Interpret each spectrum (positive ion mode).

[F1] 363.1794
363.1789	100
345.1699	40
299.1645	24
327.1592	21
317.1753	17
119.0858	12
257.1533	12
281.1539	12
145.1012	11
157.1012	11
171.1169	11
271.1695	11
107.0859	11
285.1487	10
C20H27O6+; most likely C20H26O6 as [M+H]+. No structure assigned. Eluted at 6.7 min.
Assigned peaks: 363.1789: C20H27O6+ precursor; 345.1699: C20H25O5+ (H2O lost); 327.1592: C20H23O4+ (2 H2O lost); 317.1753: C19H25O4+ (CH2O2 lost); 299.1645: C19H23O3+ (CH2O2 + H2O lost); 285.1487: C18H21O3+ (C2H6O3 lost); 281.1539: C19H21O2+ (CH6O4 lost); 271.1695: C18H23O2+ (C2H4O4 lost); 257.1533: C17H21O2+; 171.1169: C13H15+; 157.1012: C12H13+; 145.1012: C11H13+; 119.0858: C9H11+; 107.0859: C8H11+

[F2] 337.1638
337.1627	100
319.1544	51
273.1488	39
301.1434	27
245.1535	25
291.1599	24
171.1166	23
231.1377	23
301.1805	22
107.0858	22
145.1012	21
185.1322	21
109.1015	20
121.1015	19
No confident match or formula. Eluted at 6.7 min.

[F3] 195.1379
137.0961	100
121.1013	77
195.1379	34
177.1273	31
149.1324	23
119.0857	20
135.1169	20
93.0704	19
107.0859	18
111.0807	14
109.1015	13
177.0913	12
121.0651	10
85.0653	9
Ion formula C12H19O2+; adduct and structure open. Eluted at 6.7 min.
Assigned peaks: 195.1379: C12H19O2+ precursor; 177.1273: C12H17O+ (H2O lost); 149.1324: C11H17+ (CH2O2 lost); 137.0961: C9H13O+ (C3H6O lost); 135.1169: C10H15+ (C2H4O2 lost); 121.0651: C8H9O+ (C4H10O lost); 119.0857: C9H11+ (C3H8O2 lost); 111.0807: C7H11O+ (C5H8O lost); 109.1015: C8H13+ (C4H6O2 lost); 107.0859: C8H11+ (C4H8O2 lost); 93.0704: C7H9+; 85.0653: C5H9O+

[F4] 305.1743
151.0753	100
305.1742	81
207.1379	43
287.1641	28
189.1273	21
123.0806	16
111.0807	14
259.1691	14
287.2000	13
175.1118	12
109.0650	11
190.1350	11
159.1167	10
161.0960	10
Ion formula C18H25O4+; adduct and structure open. Eluted at 6.7 min.
Assigned peaks: 305.1742: C18H25O4+ precursor; 287.1641: C18H23O3+ (H2O lost); 259.1691: C17H23O2+ (CH2O2 lost); 207.1379: C13H19O2+ (C5H6O2 lost); 190.1350: C13H18O+•; 189.1273: C13H17O+; 175.1118: C12H15O+; 161.0960: C11H13O+; 159.1167: C12H15+; 151.0753: C9H11O2+; 111.0807: C7H11O+; 109.0650: C7H9O+

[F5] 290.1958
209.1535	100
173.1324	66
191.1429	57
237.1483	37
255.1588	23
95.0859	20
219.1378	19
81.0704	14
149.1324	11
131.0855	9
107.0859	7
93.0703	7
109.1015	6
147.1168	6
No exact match. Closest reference: FA 13:1;O2 methyl ester ([M+NH4]+ 276.2169), shifted by +13.9793 (+O -H2). Formula C14H24O5, [M+NH4]+. The scaffold is a hypothesis. Eluted at 6.7 min.
Assigned peaks: 255.1588: C14H23O4+ (H2O + NH3 lost); 237.1483: C14H21O3+ (2 H2O + NH3 lost); 209.1535: C13H21O2+ (CH7NO3 lost); 191.1429: C13H19O+ (CH9NO4 lost); 173.1324: C13H17+; 149.1324: C11H17+; 147.1168: C11H15+; 131.0855: C10H11+; 109.1015: C8H13+; 107.0859: C8H11+; 95.0859: C7H11+; 93.0703: C7H9+; 81.0704: C6H9+

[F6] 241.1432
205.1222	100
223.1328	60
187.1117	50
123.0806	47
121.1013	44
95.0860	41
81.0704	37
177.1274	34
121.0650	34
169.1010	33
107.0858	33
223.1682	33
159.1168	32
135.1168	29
Ion formula C13H21O4+; adduct and structure open. Eluted at 6.7 min.
Assigned peaks: 223.1328: C13H19O3+ (H2O lost); 205.1222: C13H17O2+ (2 H2O lost); 187.1117: C13H15O+ (3 H2O lost); 177.1274: C12H17O+ (CH2O2 + H2O lost); 169.1010: C13H13+ (H8O4 lost); 159.1168: C12H15+ (CH6O4 lost); 135.1168: C10H15+; 121.0650: C8H9O+; 107.0858: C8H11+; 95.0860: C7H11+; 81.0704: C6H9+

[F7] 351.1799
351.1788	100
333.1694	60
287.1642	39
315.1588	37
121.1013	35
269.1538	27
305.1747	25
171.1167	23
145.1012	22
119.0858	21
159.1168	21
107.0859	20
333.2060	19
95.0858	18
No annotation. Eluted at 6.8 min.

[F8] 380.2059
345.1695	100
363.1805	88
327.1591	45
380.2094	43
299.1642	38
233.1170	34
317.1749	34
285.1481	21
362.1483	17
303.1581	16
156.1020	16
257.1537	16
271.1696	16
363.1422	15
C20H30NO6+; most likely C20H26O6 as [M+NH4]+. No structure assigned. Eluted at 6.8 min.
Assigned peaks: 380.2094: C20H30NO6+ precursor; 363.1805: C20H27O6+ (NH3 lost); 345.1695: C20H25O5+ (H2O + NH3 lost); 327.1591: C20H23O4+ (2 H2O + NH3 lost); 317.1749: C19H25O4+ (CH5NO2 lost); 299.1642: C19H23O3+ (CH7NO3 lost); 271.1696: C18H23O2+; 257.1537: C17H21O2+; 233.1170: C14H17O3+; 156.1020: C8H14NO2+

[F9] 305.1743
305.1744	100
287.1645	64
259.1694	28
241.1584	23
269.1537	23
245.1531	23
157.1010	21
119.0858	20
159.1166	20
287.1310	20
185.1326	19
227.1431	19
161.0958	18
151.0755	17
Ion formula C18H25O4+; adduct and structure open. Eluted at 6.8 min.
Assigned peaks: 305.1744: C18H25O4+ precursor; 287.1645: C18H23O3+ (H2O lost); 269.1537: C18H21O2+ (2 H2O lost); 259.1694: C17H23O2+ (CH2O2 lost); 241.1584: C17H21O+ (CH2O2 + H2O lost); 227.1431: C16H19O+ (C2H6O3 lost); 185.1326: C14H17+; 161.0958: C11H13O+; 159.1166: C12H15+; 157.1010: C12H13+; 151.0755: C9H11O2+; 119.0858: C9H11+

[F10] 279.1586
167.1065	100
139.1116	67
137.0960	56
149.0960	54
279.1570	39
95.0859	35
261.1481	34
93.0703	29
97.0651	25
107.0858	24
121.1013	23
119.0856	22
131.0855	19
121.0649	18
Ion formula C16H23O4+; adduct and structure open. Eluted at 6.9 min.
Assigned peaks: 279.1570: C16H23O4+ precursor; 167.1065: C10H15O2+; 149.0960: C10H13O+; 139.1116: C9H15O+; 137.0960: C9H13O+; 131.0855: C10H11+; 121.0649: C8H9O+; 119.0856: C9H11+; 107.0858: C8H11+; 97.0651: C6H9O+; 95.0859: C7H11+; 93.0703: C7H9+

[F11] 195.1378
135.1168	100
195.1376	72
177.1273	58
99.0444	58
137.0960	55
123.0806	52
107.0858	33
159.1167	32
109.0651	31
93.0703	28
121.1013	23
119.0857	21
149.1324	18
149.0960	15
Ion formula C12H19O2+; adduct and structure open. Eluted at 7.0 min.
Assigned peaks: 195.1376: C12H19O2+ precursor; 177.1273: C12H17O+ (H2O lost); 159.1167: C12H15+ (2 H2O lost); 149.1324: C11H17+ (CH2O2 lost); 149.0960: C10H13O+ (C2H6O lost); 137.0960: C9H13O+ (C3H6O lost); 135.1168: C10H15+ (C2H4O2 lost); 119.0857: C9H11+ (C3H8O2 lost); 109.0651: C7H9O+ (C5H10O lost); 107.0858: C8H11+ (C4H8O2 lost); 99.0444: C5H7O2+ (C7H12 lost); 93.0703: C7H9+

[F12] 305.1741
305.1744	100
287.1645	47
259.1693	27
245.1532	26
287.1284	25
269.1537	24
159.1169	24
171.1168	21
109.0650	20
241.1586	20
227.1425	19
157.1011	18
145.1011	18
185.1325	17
Ion formula C18H25O4+; adduct and structure open. Eluted at 7.0 min.
Assigned peaks: 305.1744: C18H25O4+ precursor; 287.1645: C18H23O3+ (H2O lost); 269.1537: C18H21O2+ (2 H2O lost); 259.1693: C17H23O2+ (CH2O2 lost); 245.1532: C16H21O2+ (C2H4O2 lost); 241.1586: C17H21O+ (CH2O2 + H2O lost); 185.1325: C14H17+; 171.1168: C13H15+; 159.1169: C12H15+; 157.1011: C12H13+; 145.1011: C11H13+; 109.0650: C7H9O+

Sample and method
Source given for the study: environmental samples
Instrument: Q Exactive
Dose: 0 ng
Time: 20 h
Storage ph: 7
Treatment: xenobiotic mix spike
Material: seawater extracted on PPL resin
Setting: coastal seawater pier
Dataset: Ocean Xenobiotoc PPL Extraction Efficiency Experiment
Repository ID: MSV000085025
